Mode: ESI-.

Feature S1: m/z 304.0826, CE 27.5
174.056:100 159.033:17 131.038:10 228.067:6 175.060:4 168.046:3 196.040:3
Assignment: Ion formula probably C15H14NO6-.
Peak formulas, by exact mass: m/z 228.067 C13H10NO3- loss of C2H4O3; m/z 174.056 C10H8NO2-; m/z 159.033 C9H5NO2-•; m/z 131.038 C8H5NO-•
Candidates for C15H15NO6 [M-H]-, with the chance of each: Cc1cc(=O)oc2cc(OCC(=O)NCCC(=O)O)ccc12: 12%; not listed: 88%

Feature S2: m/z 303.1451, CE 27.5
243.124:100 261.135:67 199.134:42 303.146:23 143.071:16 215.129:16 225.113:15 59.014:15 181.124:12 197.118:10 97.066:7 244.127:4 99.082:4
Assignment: Composition C14H23O7-; not identified further.
Peak formulas, by exact mass: m/z 303.146 C14H23O7- (precursor); m/z 261.135 C12H21O6- loss of C2H2O; m/z 243.124 C12H19O5- loss of C2H4O2; m/z 225.113 C12H17O4- loss of C2H6O3; m/z 215.129 C11H19O4- loss of C3H4O3; m/z 199.134 C11H19O3-; m/z 197.118 C11H17O3-; m/z 181.124 C11H17O2-; m/z 143.071 C7H11O3-; m/z 97.066 C6H9O-; m/z 59.014 C2H3O2-

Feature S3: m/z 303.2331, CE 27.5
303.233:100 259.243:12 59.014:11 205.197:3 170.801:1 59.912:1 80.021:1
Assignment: C20H31O2-; most likely C20H32O2 as [M-H]-. No structure assigned. Class: Fatty Acyls.
Peak formulas, by exact mass: m/z 303.233 C20H31O2- (precursor); m/z 259.243 C19H31- loss of CO2; m/z 205.197 C15H25- loss of C5H6O2; m/z 59.014 C2H3O2-

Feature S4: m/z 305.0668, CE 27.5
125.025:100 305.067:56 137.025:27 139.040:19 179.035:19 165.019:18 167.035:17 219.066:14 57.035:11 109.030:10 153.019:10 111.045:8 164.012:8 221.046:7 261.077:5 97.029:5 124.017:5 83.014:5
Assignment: C15H14O7, seen as [M-H]-. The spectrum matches Epigallocatechin, O1c2cc(O)cc(O)c2CC(O)C1c1cc(O)c(O)c(O)c1 (MSI level 2). Belongs to Phenylpropanoids and polyketides / Flavonoids.
Peak formulas, by exact mass: m/z 305.067 C15H13O7- (precursor); m/z 261.077 C14H13O5- loss of CO2; m/z 221.046 C11H9O5- loss of C4H4O2; m/z 219.066 C12H11O4- loss of C3H2O3; m/z 179.035 C9H7O4- (*C1Oc2cc(O)cc(O)c2CC1O); m/z 167.035 C8H7O4-; m/z 165.019 C8H5O4-; m/z 139.040 C7H7O3-; m/z 137.025 C7H5O3-; m/z 125.025 C6H5O3- (*c1cc(O)c(O)c(O)c1); m/z 111.045 C6H7O2-; m/z 109.030 C6H5O2-; m/z 97.029 C5H5O2-; m/z 83.014 C4H3O2-; m/z 57.035 C3H5O-

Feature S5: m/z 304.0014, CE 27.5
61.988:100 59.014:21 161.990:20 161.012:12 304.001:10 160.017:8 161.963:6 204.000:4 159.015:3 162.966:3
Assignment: Unassigned.

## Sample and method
Source given for the study: Clematis chinensis
Instrument: Q Exactive
Data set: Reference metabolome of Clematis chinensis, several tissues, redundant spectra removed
